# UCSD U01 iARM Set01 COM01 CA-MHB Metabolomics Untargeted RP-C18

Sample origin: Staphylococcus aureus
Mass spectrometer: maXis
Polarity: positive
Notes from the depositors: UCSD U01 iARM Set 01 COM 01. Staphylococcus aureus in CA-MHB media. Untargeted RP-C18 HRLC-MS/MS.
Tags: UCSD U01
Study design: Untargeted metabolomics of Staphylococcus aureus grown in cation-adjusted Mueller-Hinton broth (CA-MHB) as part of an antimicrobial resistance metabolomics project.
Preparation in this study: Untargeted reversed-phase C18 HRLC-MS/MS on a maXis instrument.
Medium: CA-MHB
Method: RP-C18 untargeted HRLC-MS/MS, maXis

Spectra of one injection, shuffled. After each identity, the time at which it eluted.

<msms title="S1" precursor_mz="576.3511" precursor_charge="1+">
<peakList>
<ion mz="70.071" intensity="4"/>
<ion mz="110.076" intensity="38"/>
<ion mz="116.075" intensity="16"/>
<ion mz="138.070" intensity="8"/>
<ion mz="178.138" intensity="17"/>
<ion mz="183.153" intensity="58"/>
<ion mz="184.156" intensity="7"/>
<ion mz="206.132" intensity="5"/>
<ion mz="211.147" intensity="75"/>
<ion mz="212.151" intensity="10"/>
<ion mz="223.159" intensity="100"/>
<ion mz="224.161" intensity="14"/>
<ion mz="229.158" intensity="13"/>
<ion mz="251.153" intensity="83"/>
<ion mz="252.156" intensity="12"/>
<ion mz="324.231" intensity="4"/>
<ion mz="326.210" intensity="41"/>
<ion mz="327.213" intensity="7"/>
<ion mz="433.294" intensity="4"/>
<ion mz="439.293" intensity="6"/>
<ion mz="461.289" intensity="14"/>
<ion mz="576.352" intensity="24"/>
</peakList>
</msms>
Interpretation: Ion C28H46N7O6+, likely [M+H]+ of C28H45N7O6; structure open. Likely class: Polypeptides. Estimated probability 1.00. RT = 3.2 min.
Possible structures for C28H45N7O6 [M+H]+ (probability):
- CC(C)CC(NC(=O)C1CCCN1C(=O)C(CC(C)C)NC(=O)C(N)Cc1cnc[nH]1)C(=O)N1CCCC1C(=O)O (0.13)
- CCC(C)C(NC(=O)C1CCCN1C(=O)C(NC(=O)C(N)Cc1cnc[nH]1)C(C)CC)C(=O)N1CCCC1C(=O)O (in silico) (0.04)
- CCC(C)C(NC(=O)C(N)Cc1cnc[nH]1)C(=O)N1CCCC1C(=O)NC(CC(C)C)C(=O)N1CCCC1C(=O)O (in silico) (0.03)
- other (0.80)
Peak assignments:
- 576.352: C28H46N7O6+ precursor
- 251.153: C17H19N2+
- 211.147: C16H19+

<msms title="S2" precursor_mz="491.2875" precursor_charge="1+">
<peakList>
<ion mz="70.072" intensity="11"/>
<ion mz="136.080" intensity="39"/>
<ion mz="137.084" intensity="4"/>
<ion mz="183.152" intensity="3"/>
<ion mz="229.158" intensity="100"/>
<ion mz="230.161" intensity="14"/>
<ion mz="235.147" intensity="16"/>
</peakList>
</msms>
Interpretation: Ion formula C25H39N4O6+; adduct and structure open. Likely class: Carboxylic acids and derivatives. Estimated probability 0.99. RT = 3.2 min.
Peak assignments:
- 235.147: C18H19+
- 229.158: C16H21O+

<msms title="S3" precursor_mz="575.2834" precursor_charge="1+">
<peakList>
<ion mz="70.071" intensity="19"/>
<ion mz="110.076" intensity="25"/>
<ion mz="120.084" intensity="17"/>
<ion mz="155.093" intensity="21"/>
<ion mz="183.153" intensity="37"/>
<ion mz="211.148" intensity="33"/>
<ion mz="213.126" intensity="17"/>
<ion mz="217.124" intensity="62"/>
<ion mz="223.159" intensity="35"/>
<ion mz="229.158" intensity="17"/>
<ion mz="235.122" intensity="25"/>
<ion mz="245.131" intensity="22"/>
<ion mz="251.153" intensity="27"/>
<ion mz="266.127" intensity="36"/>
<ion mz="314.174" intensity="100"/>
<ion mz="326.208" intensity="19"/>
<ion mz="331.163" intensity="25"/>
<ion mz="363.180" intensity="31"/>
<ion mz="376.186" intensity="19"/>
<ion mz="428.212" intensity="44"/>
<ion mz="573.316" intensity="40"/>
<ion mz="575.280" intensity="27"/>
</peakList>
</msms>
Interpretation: Ion C27H39N6O8+, likely [M+H]+ of C27H38N6O8; structure open. Likely class: Polypeptides. Estimated probability 0.93. RT = 3.1 min.
Possible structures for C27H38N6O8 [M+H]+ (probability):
- NC(=O)CCC(NC(=O)C1CCCN1C(=O)C1CCCN1C(=O)C(N)Cc1ccccc1)C(=O)NC(CO)C(=O)O (0.10)
- other (0.90)
Peak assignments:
- 575.280: C27H39N6O8+ precursor
- 376.186: C19H26N3O5+
- 326.208: C16H28N3O4+
- 251.153: C17H19N2+
- 235.122: C16H15N2+
- 229.158: C16H21O+
- 217.124: C14H17O2+
- 211.148: C16H19+
- 155.093: C6H11N4O+

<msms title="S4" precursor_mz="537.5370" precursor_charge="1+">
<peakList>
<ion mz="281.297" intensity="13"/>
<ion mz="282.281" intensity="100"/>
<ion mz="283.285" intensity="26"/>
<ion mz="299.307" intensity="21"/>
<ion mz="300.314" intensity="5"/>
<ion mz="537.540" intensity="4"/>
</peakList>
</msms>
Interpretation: Ion C34H69N2O2+, likely [M+H]+ of C34H68N2O2; structure open. Likely class: Fatty Acyls. Estimated probability 1.00. RT = 6.8 min.
Possible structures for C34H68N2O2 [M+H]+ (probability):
- N-[2-(hexadecanoylamino)ethyl]hexadecanamide, CCCCCCCCCCCCCCCC(=O)NCCNC(=O)CCCCCCCCCCCCCCC (0.60)
- other (0.40)
Peak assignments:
- 537.540: C34H69N2O2+ precursor
- 299.307: C18H39N2O+
- 282.281: C18H36NO+
- 281.297: C18H37N2+

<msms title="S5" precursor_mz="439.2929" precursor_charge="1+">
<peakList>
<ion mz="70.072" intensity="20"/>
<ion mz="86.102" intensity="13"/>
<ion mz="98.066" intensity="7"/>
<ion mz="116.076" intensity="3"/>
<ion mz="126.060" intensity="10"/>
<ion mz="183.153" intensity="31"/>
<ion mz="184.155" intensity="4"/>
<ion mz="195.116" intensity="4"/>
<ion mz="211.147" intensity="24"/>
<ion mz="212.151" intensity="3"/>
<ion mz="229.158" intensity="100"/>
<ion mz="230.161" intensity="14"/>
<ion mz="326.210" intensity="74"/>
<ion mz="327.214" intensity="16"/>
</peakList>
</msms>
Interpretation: Ion C22H39N4O5+, likely [M+H]+ of C22H38N4O5; structure open. Likely class: Polypeptides. Estimated probability 0.97. RT = 3.3 min.
Possible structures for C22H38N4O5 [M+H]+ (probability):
- CC(C)CC(N)C(=O)N1CCCC1C(=O)N1CCCC1C(=O)NC(CC(C)C)C(=O)O (0.09)
- CCC(C)C(N)C(=O)N1CCCC1C(=O)N1CCCC1C(=O)NC(CC(C)C)C(=O)O (in silico) (0.07)
- CCC(C)C(NC(=O)C1CCCN1C(=O)C1CCCN1C(=O)C(N)CC(C)C)C(=O)O (in silico) (0.04)
- CCC(C)C(N)C(=O)N1CCCC1C(=O)N1CCCC1C(=O)NC(C(=O)O)C(C)CC (in silico) (0.04)
- other (0.76)
Peak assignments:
- 229.158: C16H21O+
- 211.147: C16H19+

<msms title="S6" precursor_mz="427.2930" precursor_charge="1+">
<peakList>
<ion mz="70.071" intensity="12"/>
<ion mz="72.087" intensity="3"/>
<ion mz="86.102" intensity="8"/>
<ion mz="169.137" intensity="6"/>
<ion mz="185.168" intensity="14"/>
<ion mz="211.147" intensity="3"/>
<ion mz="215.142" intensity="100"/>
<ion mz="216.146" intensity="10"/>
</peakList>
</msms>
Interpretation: Ion C21H39N4O5+, likely [M+H]+ of C21H38N4O5; structure open. Likely class: Polypeptides. Estimated probability 0.97. RT = 3.2 min.
Possible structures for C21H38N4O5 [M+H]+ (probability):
- CC(C)CC(NC(=O)C(N)C(C)C)C(=O)N1CCCC1C(=O)NC(C(=O)O)C(C)C (0.30)
- CCC(C)C(NC(=O)C(N)C(C)C)C(=O)N1CCCC1C(=O)NC(C(=O)O)C(C)C (in silico) (0.06)
- CC(C)CC(N)C(=O)NC(C(=O)N1CCCC1C(=O)NC(C(=O)O)C(C)C)C(C)C (in silico) (0.03)
- CCC(C)C(N)C(=O)NC(C(=O)N1CCCC1C(=O)NC(C(=O)O)C(C)C)C(C)C (in silico) (0.03)
- other (0.58)
Peak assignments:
- 215.142: C15H19O+

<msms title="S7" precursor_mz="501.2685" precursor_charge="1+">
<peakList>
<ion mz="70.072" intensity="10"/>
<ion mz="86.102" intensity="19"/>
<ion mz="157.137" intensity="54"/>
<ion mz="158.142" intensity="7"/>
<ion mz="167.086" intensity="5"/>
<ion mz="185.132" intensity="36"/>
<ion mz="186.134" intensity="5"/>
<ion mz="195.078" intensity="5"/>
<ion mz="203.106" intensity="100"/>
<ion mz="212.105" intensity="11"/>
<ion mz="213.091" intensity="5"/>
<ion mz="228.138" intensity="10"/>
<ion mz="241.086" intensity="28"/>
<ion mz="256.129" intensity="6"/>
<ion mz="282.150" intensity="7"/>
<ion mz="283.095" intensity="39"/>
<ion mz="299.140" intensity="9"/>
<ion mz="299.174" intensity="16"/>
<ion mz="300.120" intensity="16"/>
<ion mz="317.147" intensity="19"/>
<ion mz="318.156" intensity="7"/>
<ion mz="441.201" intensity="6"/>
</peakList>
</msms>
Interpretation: Ion C21H37N6O8+, likely [M+H]+ of C21H36N6O8; structure open. Likely class: Polypeptides. Estimated probability 0.98. RT = 1.1 min.
Possible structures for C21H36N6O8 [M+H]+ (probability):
- CC(C)CC(NC(=O)C(C)N)C(=O)NC(CC(N)=O)C(=O)N1CCCC1C(=O)NC(CO)C(=O)O (in silico) (0.07)
- CCC(C)C(NC(=O)C(C)N)C(=O)NC(CC(N)=O)C(=O)N1CCCC1C(=O)NC(CO)C(=O)O (in silico) (0.04)
- other (0.89)
Peak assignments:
- 441.201: C19H29N4O8+
- 318.156: C14H24NO7+
- 317.147: C12H21N4O6+
- 300.120: C12H18N3O6+
- 299.174: C18H23N2O2+
- 283.095: C12H15N2O6+
- 282.150: C18H20NO2+
- 256.129: C11H18N3O4+
- 241.086: C15H13O3+
- 228.138: C15H18NO+
- 213.091: C14H13O2+
- 185.132: C14H17+
- 167.086: C13H11+

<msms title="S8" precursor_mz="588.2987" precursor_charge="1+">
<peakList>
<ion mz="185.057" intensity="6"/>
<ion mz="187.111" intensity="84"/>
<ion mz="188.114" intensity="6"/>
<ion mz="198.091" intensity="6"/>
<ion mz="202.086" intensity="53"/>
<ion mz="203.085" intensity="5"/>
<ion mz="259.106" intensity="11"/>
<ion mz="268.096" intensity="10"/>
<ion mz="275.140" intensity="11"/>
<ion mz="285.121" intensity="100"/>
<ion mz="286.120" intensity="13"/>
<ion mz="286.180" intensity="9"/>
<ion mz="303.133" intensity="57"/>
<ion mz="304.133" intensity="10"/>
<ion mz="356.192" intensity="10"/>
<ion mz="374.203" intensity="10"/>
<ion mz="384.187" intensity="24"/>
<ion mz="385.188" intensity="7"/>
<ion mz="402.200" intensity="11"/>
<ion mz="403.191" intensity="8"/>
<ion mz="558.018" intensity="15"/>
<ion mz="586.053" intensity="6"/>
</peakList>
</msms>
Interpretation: Ion C24H42N7O10+, likely [M+H]+ of C24H41N7O10; structure open. Likely class: Carboxylic acids and derivatives. Estimated probability 0.95. RT = 2.5 min.
Peak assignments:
- 275.140: C15H19N2O3+
- 203.085: C16H11+
- 202.086: C12H12NO2+
- 198.091: C13H12NO+
- 187.111: C13H15O+

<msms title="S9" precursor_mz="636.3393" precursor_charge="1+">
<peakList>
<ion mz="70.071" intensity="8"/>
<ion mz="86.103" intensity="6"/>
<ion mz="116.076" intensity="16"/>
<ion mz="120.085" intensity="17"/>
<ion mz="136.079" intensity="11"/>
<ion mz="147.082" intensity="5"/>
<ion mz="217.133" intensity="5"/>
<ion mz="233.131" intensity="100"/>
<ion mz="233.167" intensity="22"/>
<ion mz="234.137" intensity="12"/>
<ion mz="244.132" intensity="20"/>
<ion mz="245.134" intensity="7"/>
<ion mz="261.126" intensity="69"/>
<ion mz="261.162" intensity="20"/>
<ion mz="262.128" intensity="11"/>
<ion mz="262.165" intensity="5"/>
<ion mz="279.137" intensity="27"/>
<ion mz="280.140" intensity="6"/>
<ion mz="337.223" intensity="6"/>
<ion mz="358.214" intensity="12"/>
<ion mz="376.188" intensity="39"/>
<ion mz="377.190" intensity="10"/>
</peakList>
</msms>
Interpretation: Ion C34H46N5O7+, likely [M+H]+ of C34H45N5O7; structure open. Estimated probability 0.97. RT = 3.5 min.
Possible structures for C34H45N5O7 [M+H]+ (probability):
- CCC(C)C(NC(=O)C(N)Cc1ccccc1)C(=O)N1CCCC1C(=O)NC(Cc1ccc(O)cc1)C(=O)N1CCCC1C(=O)O (in silico) (0.07)
- CC(C)CC(NC(=O)C(N)Cc1ccccc1)C(=O)N1CCCC1C(=O)NC(Cc1ccc(O)cc1)C(=O)N1CCCC1C(=O)O (in silico) (0.05)
- other (0.88)
Peak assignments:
- 358.214: C20H28N3O3+
- 279.137: C19H19O2+
- 261.162: C15H21N2O2+
- 233.131: C18H17+
- 217.133: C13H17N2O+

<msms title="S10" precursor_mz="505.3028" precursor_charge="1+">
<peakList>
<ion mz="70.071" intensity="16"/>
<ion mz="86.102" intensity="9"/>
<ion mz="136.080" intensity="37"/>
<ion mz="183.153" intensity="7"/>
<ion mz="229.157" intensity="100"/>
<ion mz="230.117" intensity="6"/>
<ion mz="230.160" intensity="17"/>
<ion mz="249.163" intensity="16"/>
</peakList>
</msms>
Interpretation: Ion formula C26H41N4O6+; adduct and structure open. Estimated probability 0.90. RT = 3.4 min.
Peak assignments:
- 249.163: C19H21+
- 230.117: C14H16NO2+

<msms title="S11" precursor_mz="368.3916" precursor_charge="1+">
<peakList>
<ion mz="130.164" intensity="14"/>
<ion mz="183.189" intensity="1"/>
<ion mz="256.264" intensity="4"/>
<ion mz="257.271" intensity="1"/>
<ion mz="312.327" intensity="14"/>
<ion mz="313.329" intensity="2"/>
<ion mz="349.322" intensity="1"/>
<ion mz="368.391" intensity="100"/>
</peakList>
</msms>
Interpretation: Ion C24H50NO+, likely [M+H]+ of C24H49NO; structure open. Likely class: Fatty Acyls. Estimated probability 0.99. RT = 8.9 min.
Possible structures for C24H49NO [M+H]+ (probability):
- N,N-dibutylhexadecanamide, CCCCCCCCCCCCCCCC(=O)N(CCCC)CCCC (0.29)
- CCCCCCCCCCCCCCCC(=O)N(CC(C)C)CC(C)C (in silico) (0.10)
- other (0.61)
Peak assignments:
- 368.391: C24H50NO+ precursor
- 312.327: C20H42NO+
- 256.264: C16H34NO+

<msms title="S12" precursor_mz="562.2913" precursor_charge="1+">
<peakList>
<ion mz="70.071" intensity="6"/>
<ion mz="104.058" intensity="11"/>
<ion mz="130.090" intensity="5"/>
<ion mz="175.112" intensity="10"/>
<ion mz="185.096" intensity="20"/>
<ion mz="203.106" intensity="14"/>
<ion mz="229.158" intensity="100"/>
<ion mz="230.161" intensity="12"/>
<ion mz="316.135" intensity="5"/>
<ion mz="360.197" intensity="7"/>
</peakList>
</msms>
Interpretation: Ion C24H44N5O8S+, likely [M+H]+ of C24H43N5O8S; structure open. Estimated probability 0.91. RT = 3.2 min.
Peak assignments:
- 229.158: C16H21O+
- 203.106: C13H15O2+
- 185.096: C13H13O+
- 175.112: C12H15O+
